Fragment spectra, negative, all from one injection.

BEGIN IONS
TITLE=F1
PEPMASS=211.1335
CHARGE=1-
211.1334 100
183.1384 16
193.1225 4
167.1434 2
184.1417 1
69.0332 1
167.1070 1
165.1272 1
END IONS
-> The ion is C12H19O3-. Class: Fatty Acyls. Collision energy 27.5.
Fragment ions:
- 167.1070: C10H15O2- (C2H4O lost)
- 167.1434: C11H19O- (CO2 lost)
- 183.1384: C11H19O2- (CO lost)
- 193.1225: C12H17O2- (H2O lost)
- 211.1334: C12H19O3- precursor

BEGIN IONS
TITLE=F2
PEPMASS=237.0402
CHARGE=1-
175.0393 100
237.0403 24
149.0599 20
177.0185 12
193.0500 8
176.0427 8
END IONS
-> The ion is C11H9O6-. Collision energy 27.5.
Fragment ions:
- 149.0599: C9H9O2- (C2O4 lost)
- 175.0393: C10H7O3- (CH2O3 lost)
- 177.0185: C9H5O4- (C2H4O2 lost)
- 193.0500: C10H9O4- (CO2 lost)
- 237.0403: C11H9O6- precursor

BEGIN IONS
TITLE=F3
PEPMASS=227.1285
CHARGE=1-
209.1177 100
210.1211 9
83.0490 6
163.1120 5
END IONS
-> The ion is C12H19O4-. Collision energy 27.5.
Fragment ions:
- 163.1120: C11H15O- (CH2O2 + H2O lost)
- 209.1177: C12H17O3- (H2O lost)

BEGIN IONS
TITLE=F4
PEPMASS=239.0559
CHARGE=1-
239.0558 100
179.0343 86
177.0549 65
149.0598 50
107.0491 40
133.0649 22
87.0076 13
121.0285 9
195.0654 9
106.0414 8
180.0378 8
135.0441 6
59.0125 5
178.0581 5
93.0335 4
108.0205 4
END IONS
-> Eucomic acid, C11H12O6, [M-H]-, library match (level 2). SMILES Oc1ccc(CC(O)(CC(=O)O)C(=O)O)cc1. Belongs to Phenylpropanoic acids. Collision energy 27.5.
Fragment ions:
- 121.0285: C7H5O2- (C4H6O4 lost)
- 133.0649: C9H9O- (C2H2O5 lost)
- 149.0598: C9H9O2- (C2H2O4 lost)
- 177.0549: C10H9O3- (CH2O3 lost)
- 179.0343: C9H7O4- from *C(O)(Cc1ccc(O)cc1)C(=O)O
- 195.0654: C10H11O4- (CO2 lost)
- 239.0558: C11H11O6- precursor

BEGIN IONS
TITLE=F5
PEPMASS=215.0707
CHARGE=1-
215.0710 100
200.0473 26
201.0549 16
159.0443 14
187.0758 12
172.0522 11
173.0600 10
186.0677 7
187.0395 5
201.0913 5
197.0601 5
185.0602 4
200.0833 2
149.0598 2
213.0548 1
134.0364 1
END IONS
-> C13H11O3-; most likely C13H12O3 as [M-H]-. No structure assigned. Collision energy 27.5.
Fragment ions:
- 149.0598: C9H9O2- (C4H2O lost)
- 159.0443: C10H7O2- (C3H4O lost)
- 172.0522: C11H8O2-•
- 173.0600: C11H9O2- (C2H2O lost)
- 185.0602: C12H9O2- (CH2O lost)
- 186.0677: C12H10O2-•
- 187.0395: C11H7O3- (C2H4 lost)
- 187.0758: C12H11O2- (CO lost)
- 197.0601: C13H9O2- (H2O lost)
- 200.0473: C12H8O3-•
- 201.0549: C12H9O3- (CH2 lost)
- 215.0710: C13H11O3- precursor

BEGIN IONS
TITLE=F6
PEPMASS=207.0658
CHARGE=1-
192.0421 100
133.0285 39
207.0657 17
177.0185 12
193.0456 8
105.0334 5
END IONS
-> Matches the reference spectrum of Methyl ferulate. Formula C11H12O4, ion [M-H]-, structure COC(=O)C=Cc1ccc(O)c(OC)c1. Belongs to Cinnamic acids and derivatives. Collision energy 27.5.
Fragment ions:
- 133.0285: C8H5O2- (C3H6O2 lost)
- 177.0185: C9H5O4- (C2H6 lost)
- 192.0421: C10H8O4-•
- 207.0657: C11H11O4- precursor

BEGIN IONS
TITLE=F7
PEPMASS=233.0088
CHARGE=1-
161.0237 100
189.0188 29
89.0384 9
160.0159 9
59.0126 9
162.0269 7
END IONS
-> C11H5O6-; most likely C11H6O6 as [M-H]-. No structure assigned. Collision energy 27.5.
Fragment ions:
- 161.0237: C9H5O3- (C2O3 lost)

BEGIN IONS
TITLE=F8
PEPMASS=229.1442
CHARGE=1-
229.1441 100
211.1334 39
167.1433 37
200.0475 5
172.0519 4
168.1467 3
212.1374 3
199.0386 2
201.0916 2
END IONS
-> [M-H]- of Dodecanedioic acid (C12H22O4); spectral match. O=C(O)CCCCCCCCCCC(=O)O Lipid shorthand: FA 12:1;O2. Branching and double-bond position are not determined by this spectrum. (Lipids and lipid-like molecules / Fatty Acyls). Collision energy 27.5.
Fragment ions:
- 167.1433: C11H19O- (CH2O3 lost)
- 211.1334: C12H19O3- (H2O lost)
- 229.1441: C12H21O4- precursor

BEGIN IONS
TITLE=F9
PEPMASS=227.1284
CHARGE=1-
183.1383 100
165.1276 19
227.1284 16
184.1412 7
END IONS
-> The ion is C12H19O4-. Class: Fatty Acyls. Collision energy 27.5.
Fragment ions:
- 165.1276: C11H17O- (CH2O3 lost)
- 183.1383: C11H19O2- (CO2 lost)
- 227.1284: C12H19O4- precursor

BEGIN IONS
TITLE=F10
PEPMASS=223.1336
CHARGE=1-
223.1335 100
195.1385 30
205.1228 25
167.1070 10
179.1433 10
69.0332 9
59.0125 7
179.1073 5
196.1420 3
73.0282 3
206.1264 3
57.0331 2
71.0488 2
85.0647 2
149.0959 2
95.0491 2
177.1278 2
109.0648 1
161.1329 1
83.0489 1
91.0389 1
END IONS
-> The ion is C13H19O3-. Class: Fatty Acyls. Collision energy 27.5.
Fragment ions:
- 161.1329: C12H17- (CH2O3 lost)
- 167.1070: C10H15O2- (C3H4O lost)
- 177.1278: C12H17O- (CH2O2 lost)
- 179.1073: C11H15O2- (C2H4O lost)
- 179.1433: C12H19O- (CO2 lost)
- 195.1385: C12H19O2- (CO lost)
- 205.1228: C13H17O2- (H2O lost)
- 223.1335: C13H19O3- precursor

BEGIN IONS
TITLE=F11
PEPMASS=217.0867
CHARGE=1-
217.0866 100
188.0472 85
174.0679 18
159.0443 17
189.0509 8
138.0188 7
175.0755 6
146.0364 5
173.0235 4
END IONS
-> C13H13O3-; most likely C13H14O3 as [M-H]-. No structure assigned. Class: Benzofurans. Collision energy 27.5.
Fragment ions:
- 159.0443: C10H7O2- (C3H6O lost)
- 174.0679: C11H10O2-•
- 175.0755: C11H11O2- (C2H2O lost)
- 188.0472: C11H8O3-•
- 217.0866: C13H13O3- precursor

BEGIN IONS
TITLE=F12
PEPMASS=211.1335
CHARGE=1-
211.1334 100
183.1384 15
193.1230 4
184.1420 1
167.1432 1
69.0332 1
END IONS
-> The ion is C12H19O3-. Class: Fatty Acyls. Collision energy 27.5.
Fragment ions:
- 167.1432: C11H19O- (CO2 lost)
- 183.1384: C11H19O2- (CO lost)
- 193.1230: C12H17O2- (H2O lost)
- 211.1334: C12H19O3- precursor
